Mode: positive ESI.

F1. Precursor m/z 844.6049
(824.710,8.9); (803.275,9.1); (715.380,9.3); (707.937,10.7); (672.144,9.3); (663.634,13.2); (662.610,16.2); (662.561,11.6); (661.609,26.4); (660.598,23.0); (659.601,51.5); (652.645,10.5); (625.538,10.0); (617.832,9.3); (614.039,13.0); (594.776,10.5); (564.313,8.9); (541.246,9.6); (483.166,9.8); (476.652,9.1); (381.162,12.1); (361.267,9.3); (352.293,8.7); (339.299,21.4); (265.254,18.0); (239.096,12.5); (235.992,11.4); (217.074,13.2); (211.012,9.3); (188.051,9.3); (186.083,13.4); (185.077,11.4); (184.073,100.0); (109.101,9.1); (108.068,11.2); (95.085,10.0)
Lipid: PS 40:2 (C46H86NO10P, [M+H]+). It comes off at 709 s.
Peaks: 95.085 C7H11+ | 109.101 C8H13+ | 265.254 C18H33O+ | 625.538 C38H73O6+ | 659.601 C43H79O4+ | 661.609 C43H81O4+ | 662.561 C41H77NO3P+ | 662.610 C42H80NO4+

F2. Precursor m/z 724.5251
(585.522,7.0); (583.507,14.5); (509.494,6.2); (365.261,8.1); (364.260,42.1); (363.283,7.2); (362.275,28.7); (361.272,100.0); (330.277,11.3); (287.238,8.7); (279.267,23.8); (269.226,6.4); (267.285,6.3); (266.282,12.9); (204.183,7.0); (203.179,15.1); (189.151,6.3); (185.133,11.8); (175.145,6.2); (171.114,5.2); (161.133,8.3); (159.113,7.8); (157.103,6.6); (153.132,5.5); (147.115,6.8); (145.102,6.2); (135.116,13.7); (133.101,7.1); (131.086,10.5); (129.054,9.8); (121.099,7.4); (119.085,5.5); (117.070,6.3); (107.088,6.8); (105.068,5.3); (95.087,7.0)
[M+H]+ of PE O-36:5, C41H74NO7P. Estimated probability 0.95. It comes off at 753 s.
Peaks: 105.068 C8H9+ | 117.070 C9H9+ | 119.085 C9H11+ | 129.054 C6H9O3+ | 131.086 C10H11+ | 133.101 C10H13+ | 135.116 C10H15+ | 145.102 C11H13+ | 147.115 C11H15+ | 161.133 C12H17+ | 185.133 C14H17+ | 203.179 C15H23+ | 266.282 C18H36N+ | 269.226 C20H29+ | 279.267 C19H35O+ | 287.238 C20H31O+ | 330.277 C22H36NO+ | 361.272 C23H37O3+ | 509.494 C33H65O3+ | 583.507 C39H67O3+ | 585.522 C39H69O3+

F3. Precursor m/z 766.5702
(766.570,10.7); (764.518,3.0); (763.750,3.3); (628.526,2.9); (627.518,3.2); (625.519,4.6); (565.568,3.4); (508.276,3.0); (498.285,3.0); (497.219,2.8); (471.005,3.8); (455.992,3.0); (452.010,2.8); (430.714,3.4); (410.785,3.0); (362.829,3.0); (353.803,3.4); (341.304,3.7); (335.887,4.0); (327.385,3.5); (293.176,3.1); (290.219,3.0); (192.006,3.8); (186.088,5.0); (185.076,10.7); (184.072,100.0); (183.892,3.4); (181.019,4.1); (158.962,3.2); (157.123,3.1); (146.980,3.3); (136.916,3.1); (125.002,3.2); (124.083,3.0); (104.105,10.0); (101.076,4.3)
Ion formula C44H81NO7P+; adduct and structure open. Class: Glycerophospholipids. Estimated probability 0.98. It comes off at 769 s.
Peaks: 104.105 C5H14NO+ | 186.088 C5H17NO4P+ | 766.570 C44H81NO7P+ (precursor)

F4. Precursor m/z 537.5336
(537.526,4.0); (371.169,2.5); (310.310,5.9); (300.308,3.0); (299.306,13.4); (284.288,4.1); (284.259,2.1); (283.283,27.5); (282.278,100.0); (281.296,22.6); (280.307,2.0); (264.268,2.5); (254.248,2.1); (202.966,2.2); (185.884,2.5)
Ion C34H69N2O2+, likely [M+H]+ of C34H68N2O2; structure open. Class: Fatty Acyls. Estimated probability 0.96. It comes off at 803 s.
Peaks: 281.296 C18H37N2+ | 282.278 C18H36NO+ | 299.306 C18H39N2O+ | 310.310 C20H40NO+
Structure candidates for C34H68N2O2 [M+H]+, most likely first: 0.38 N-[2-(hexadecanoylamino)ethyl]hexadecanamide, CCCCCCCCCCCCCCCC(=O)NCCNC(=O)CCCCCCCCCCCCCCC | 0.62 none of these

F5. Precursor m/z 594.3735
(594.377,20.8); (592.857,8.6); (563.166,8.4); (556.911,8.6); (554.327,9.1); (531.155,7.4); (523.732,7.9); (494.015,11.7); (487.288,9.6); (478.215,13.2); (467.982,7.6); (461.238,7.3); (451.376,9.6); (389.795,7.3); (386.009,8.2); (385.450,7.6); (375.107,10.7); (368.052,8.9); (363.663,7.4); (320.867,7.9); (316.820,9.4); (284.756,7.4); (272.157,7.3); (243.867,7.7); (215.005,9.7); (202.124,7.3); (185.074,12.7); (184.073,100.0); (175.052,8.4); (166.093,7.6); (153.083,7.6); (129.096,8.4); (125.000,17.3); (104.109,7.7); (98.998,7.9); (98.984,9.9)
Ion formula C29H57NO9P+; adduct and structure open. Class: Glycerophospholipids. Estimated probability 0.92. It comes off at 442 s.
Peaks: 98.984 H4O4P+ | 125.000 C2H6O4P+ | 175.052 C7H12O3P+ | 451.376 C28H51O4+ | 594.377 C29H57NO9P+ (precursor)

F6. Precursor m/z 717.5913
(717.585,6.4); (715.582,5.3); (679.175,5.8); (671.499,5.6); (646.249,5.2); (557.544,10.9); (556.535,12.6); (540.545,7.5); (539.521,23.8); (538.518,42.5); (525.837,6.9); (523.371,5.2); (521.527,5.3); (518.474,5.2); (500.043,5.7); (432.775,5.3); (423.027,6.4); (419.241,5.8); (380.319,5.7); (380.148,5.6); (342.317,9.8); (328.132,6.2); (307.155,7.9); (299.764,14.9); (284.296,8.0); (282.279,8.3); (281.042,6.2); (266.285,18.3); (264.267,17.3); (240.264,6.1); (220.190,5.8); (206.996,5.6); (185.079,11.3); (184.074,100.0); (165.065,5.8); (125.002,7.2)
Level 3: SM 35:1;O2 | C40H81N2O6P | [M+H]+. Sum composition; the individual chains are not resolved. It comes off at 709 s.
Peaks: 165.065 C8H9N2O2+ | 220.190 C11H26NO3+ | 264.267 C18H34N+ | 266.285 C18H36N+ | 282.279 C18H36NO+ | 284.296 C18H38NO+ | 342.317 C24H40N+ | 521.527 C35H69O2+ | 538.518 C34H68NO3+ | 539.521 C38H67O+

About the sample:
Organism: Homo sapiens
Instrument: maXis
Preparation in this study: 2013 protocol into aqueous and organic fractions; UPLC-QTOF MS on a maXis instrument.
Method: organic extract, maXis
Material: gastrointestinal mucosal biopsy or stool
Study: Human dataset
